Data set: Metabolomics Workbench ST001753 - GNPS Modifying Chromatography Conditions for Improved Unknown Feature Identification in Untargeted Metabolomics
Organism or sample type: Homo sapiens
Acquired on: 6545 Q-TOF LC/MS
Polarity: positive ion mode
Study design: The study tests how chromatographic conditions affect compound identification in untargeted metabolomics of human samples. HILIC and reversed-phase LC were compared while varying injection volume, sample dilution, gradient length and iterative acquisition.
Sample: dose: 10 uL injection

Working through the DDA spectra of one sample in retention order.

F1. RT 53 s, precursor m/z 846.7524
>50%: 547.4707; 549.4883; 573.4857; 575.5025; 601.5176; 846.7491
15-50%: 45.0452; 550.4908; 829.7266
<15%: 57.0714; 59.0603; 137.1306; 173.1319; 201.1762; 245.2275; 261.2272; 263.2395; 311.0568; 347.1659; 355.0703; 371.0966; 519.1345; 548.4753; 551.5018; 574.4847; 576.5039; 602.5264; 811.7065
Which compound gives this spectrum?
[M+NH4]+ of TG 50:3, C53H96O6 (rule-based lipid annotation). Only the total of carbons and double bonds is known.
Peak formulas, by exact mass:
846.7491: C53H100NO6+ (precursor)
829.7266: C53H97O6+ loss of NH3
601.5176: C39H69O4+
575.5025: C37H67O4+
574.4847: C36H64NO4+
573.4857: C37H65O4+
551.5018: C35H67O4+
549.4883: C35H65O4+
547.4707: C35H63O4+
245.2275: C18H29+
173.1319: C13H17+

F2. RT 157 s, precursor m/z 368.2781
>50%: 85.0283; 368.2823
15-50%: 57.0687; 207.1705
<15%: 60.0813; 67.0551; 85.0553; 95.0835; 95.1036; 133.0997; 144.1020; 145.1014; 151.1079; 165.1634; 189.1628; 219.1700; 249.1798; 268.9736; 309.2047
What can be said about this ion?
Fragments are those of a acylcarnitine. Mass fits CAR 14:2, C21H37NO4, as [M+H]+.
Peak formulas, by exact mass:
368.2823: C21H38NO4+ (precursor)
309.2047: C18H29O4+ loss of C3H9N
165.1634: C12H21+
145.1014: C11H13+
144.1020: C7H14NO2+
85.0283: C4H5O2+
67.0551: C5H7+
60.0813: C3H10N+
57.0687: C4H9+

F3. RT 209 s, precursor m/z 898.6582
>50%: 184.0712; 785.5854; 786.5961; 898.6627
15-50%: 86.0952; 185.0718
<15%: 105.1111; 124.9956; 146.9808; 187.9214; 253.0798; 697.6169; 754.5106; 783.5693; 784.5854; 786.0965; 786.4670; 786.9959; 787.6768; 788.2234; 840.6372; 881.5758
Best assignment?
No annotation.

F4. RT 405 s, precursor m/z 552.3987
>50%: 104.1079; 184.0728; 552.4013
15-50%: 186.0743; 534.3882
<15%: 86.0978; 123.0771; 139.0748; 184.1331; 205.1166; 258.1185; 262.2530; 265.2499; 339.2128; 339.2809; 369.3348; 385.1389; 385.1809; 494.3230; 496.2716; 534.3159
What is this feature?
C28H58NO7P, [M+H]+: LPC 20:0 or an isomer (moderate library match). The spectrum gives chain length, not branching or attachment site.
Peak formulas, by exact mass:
552.4013: C28H59NO7P+ (precursor)
534.3882: C28H57NO6P+ loss of H2O
369.3348: C23H45O3+
184.0728: C5H15NO4P+
104.1079: C5H14NO+

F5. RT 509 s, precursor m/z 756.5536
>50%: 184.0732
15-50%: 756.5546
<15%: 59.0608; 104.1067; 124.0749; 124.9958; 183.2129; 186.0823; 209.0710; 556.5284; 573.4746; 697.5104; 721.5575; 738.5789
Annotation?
[M+H]+ of PC 34:3, C42H78NO8P (rule-based lipid annotation).
Peak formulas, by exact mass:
756.5546: C42H79NO8P+ (precursor)
184.0732: C5H15NO4P+
104.1067: C5H14NO+

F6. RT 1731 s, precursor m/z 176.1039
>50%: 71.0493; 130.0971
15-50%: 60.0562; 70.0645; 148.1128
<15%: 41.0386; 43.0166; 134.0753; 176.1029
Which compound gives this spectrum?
Ion C6H14N3O3+, likely [M+H]+ of C6H13N3O3; structure open.
Peak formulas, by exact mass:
176.1029: C6H14N3O3+ (precursor)
130.0971: C5H12N3O+ loss of CH2O2
71.0493: C4H7O+
70.0645: C4H8N+
41.0386: C3H5+
Candidates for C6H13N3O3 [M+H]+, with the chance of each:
5-Guanidino-2-hydroxypentanoic acid, N=C(N)NCCCC(O)C(=O)O (36%)
something else (64%)

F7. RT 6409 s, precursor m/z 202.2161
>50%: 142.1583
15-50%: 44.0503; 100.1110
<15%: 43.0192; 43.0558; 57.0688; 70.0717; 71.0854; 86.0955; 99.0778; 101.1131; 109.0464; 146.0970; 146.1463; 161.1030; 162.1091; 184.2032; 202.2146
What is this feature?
Ion C12H28NO+, likely [M+H]+ of C12H27NO; structure open.
Peak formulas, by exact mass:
202.2146: C12H28NO+ (precursor)
142.1583: C9H20N+ loss of C3H8O
100.1110: C6H14N+
57.0688: C4H9+
44.0503: C2H6N+
Candidates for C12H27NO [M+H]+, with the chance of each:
4-(dibutylamino)butan-2-ol, CCCCN(CCCC)CCC(C)O (in silico) (14%)
something else (86%)

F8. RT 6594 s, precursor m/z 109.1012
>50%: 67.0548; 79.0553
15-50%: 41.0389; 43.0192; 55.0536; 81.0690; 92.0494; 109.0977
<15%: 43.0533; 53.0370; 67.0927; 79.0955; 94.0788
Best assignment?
Ion formula C8H13+; adduct and structure open.
Peak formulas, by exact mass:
81.0690: C6H9+ loss of C2H4
79.0553: C6H7+ loss of C2H6
67.0548: C5H7+ loss of C3H6
55.0536: C4H7+ loss of C4H6
43.0533: C3H7+ loss of C5H6
41.0389: C3H5+ loss of C5H8

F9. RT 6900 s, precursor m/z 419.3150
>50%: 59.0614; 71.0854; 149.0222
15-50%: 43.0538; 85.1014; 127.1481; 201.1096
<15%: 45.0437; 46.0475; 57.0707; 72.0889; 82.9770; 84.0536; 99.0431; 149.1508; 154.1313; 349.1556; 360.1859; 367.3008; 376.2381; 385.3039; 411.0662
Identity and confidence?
Ion C26H43O4+, likely [M+H]+ of C26H42O4; structure open.
Peak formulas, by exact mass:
149.0222: C8H5O3+
127.1481: C9H19+
99.0431: C5H7O2+
85.1014: C6H13+
71.0854: C5H11+
57.0707: C4H9+
43.0538: C3H7+
Candidates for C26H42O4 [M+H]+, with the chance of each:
Maxacalcitol, C=C1C(=CC=C2CCCC3(C)C2CCC3C(C)OCCC(C)(C)O)CC(O)CC1O (30%)
Diisononyl phthalate, CC(C)CCCCCCOC(=O)c1ccccc1C(=O)OCCCCCCC(C)C (18%)
Bis(3,5,5-trimethylhexyl) phthalate, CC(CCOC(=O)c1ccccc1C(=O)OCCC(C)CC(C)(C)C)CC(C)(C)C (7%)
Octyl decyl phthalate, CCCCCCCCCCOC(=O)c1ccccc1C(=O)OCCCCCCCC (3%)
CC(C)CCCCCCCOC(=O)c1ccccc1C(=O)OCCCCCC(C)C (3%)
something else (39%)

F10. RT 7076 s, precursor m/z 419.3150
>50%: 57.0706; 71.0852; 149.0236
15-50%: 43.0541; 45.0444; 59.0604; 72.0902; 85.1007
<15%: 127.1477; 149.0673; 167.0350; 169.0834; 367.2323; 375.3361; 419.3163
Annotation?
Formula C26H42O4, ion [M+H]+. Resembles Bis(3,5,5-trimethylhexyl) phthalate (CC(CCOC(=O)c1ccccc1C(=O)OCCC(C)CC(C)(C)C)CC(C)(C)C) but not peak for peak; possibly an isomer.
Peak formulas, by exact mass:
419.3163: C26H43O4+ (precursor)
149.0236: C8H5O3+
127.1477: C9H19+
85.1007: C6H13+
71.0852: C5H11+
57.0706: C4H9+
43.0541: C3H7+
